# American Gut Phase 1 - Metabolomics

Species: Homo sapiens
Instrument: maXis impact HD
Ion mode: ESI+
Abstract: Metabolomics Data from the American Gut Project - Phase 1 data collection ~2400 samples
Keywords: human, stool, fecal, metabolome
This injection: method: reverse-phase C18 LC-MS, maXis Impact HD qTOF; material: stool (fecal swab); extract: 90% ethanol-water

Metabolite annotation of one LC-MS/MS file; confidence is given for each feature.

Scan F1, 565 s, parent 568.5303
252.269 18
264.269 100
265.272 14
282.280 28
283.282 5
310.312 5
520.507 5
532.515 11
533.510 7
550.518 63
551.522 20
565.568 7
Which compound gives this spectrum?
C35H70NO4+; most likely C35H69NO4 as [M+H]+. No structure assigned. Likely class: Sphingolipids. Confidence 1.00.
Peak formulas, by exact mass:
  310.312: C20H40NO+
  282.280: C18H36NO+
  264.269: C18H34N+
  252.269: C17H34N+

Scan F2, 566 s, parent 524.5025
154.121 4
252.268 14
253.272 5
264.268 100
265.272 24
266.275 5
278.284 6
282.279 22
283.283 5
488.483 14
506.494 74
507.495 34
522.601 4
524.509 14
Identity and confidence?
Lipid: Cer 18:1;O2/15:0 (C33H65NO3, [M+H]+). Double-bond positions are not determined.
Peak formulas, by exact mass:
  524.509: C33H66NO3+ (precursor)
  506.494: C33H64NO2+
  488.483: C33H62NO+
  282.279: C18H36NO+
  278.284: C19H36N+
  264.268: C18H34N+

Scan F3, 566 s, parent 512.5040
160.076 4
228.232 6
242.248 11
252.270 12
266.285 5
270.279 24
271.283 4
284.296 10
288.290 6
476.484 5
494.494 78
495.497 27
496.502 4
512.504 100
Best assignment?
C32H66NO3+; most likely C32H65NO3 as [M+H]+. No structure assigned. Likely class: Sphingolipids. Confidence 0.98.
Peak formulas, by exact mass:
  512.504: C32H66NO3+ (precursor)
  494.494: C32H64NO2+
  476.484: C32H62NO+
  288.290: C17H38NO2+
  284.296: C18H38NO+
  270.279: C17H36NO+
  266.285: C18H36N+
  252.270: C17H34N+
  242.248: C15H32NO+
  228.232: C14H30NO+

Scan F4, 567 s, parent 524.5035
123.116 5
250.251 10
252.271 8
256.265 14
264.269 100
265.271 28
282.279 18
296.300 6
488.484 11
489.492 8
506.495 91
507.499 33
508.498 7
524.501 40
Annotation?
Level 3: Cer 18:1;O2/15:0 | C33H65NO3 | [M+H]+.
Peak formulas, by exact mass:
  524.501: C33H66NO3+ (precursor)
  506.495: C33H64NO2+
  488.484: C33H62NO+
  282.279: C18H36NO+
  264.269: C18H34N+
  256.265: C16H34NO+
  123.116: C9H15+

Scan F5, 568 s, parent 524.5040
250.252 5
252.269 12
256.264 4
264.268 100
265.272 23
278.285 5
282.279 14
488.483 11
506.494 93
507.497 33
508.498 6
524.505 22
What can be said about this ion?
Fragments are those of a ceramide. Mass fits Cer 18:1;O2/15:0, C33H65NO3, as [M+H]+.
Peak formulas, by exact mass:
  524.505: C33H66NO3+ (precursor)
  506.494: C33H64NO2+
  488.483: C33H62NO+
  282.279: C18H36NO+
  278.285: C19H36N+
  264.268: C18H34N+
  256.264: C16H34NO+
  252.269: C17H34N+

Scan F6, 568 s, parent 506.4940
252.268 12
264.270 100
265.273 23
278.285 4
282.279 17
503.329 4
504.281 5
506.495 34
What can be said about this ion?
Composition C33H64NO2+; not identified further. Confidence 0.99.
Peak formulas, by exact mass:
  506.495: C33H64NO2+ (precursor)
  282.279: C18H36NO+
  278.285: C19H36N+
  264.270: C18H34N+
  252.268: C17H34N+

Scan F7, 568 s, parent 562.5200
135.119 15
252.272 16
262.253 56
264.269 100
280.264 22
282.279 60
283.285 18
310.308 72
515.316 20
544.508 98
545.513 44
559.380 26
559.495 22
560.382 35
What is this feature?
ceramide; Cer 36:3;O2; C36H67NO3; [M+H]+.
Peak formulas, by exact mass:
  544.508: C36H66NO2+
  282.279: C18H36NO+
  280.264: C18H34NO+
  264.269: C18H34N+
  262.253: C18H32N+

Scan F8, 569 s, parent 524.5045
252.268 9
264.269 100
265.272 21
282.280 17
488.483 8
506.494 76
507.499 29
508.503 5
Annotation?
[M+H]+ of Cer 18:1;O2/15:0, C33H65NO3 (rule-based lipid annotation).
Peak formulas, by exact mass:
  506.494: C33H64NO2+
  488.483: C33H62NO+
  282.280: C18H36NO+
  264.269: C18H34N+
  252.268: C17H34N+

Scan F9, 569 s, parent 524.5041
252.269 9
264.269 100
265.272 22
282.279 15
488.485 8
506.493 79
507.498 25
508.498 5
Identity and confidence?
Level 3: Cer 18:1;O2/15:0 | C33H65NO3 | [M+H]+. Double-bond positions are not determined.
Peak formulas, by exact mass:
  506.493: C33H64NO2+
  488.485: C33H62NO+
  282.279: C18H36NO+
  264.269: C18H34N+
  252.269: C17H34N+

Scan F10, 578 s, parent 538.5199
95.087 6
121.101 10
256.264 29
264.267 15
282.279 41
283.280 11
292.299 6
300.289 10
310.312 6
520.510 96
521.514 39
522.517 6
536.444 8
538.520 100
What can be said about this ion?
Lipid Cer 34:1;O2 (C34H67NO3, [M+H]+); chains and positions are not fixed. Confidence 0.91.
Peak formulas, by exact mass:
  538.520: C34H68NO3+ (precursor)
  520.510: C34H66NO2+
  282.279: C18H36NO+
  256.264: C16H34NO+
  121.101: C9H13+

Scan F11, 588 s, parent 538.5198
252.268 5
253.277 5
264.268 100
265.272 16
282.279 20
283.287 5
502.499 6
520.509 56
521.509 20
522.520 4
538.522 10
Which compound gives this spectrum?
Head-group and chain ions give ceramide: Cer 18:1;O2/16:0, C34H67NO3, [M+H]+.
Peak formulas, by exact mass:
  538.522: C34H68NO3+ (precursor)
  520.509: C34H66NO2+
  502.499: C34H64NO+
  282.279: C18H36NO+
  264.268: C18H34N+

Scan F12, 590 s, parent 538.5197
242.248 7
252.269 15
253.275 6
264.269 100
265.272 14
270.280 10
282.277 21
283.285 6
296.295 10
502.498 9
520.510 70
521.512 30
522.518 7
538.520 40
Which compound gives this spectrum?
C34H67NO3, [M+H]+: Cer 18:1;O2/16:0 or an isomer (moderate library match).
Peak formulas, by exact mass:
  538.520: C34H68NO3+ (precursor)
  520.510: C34H66NO2+
  502.498: C34H64NO+
  264.269: C18H34N+
  252.269: C17H34N+
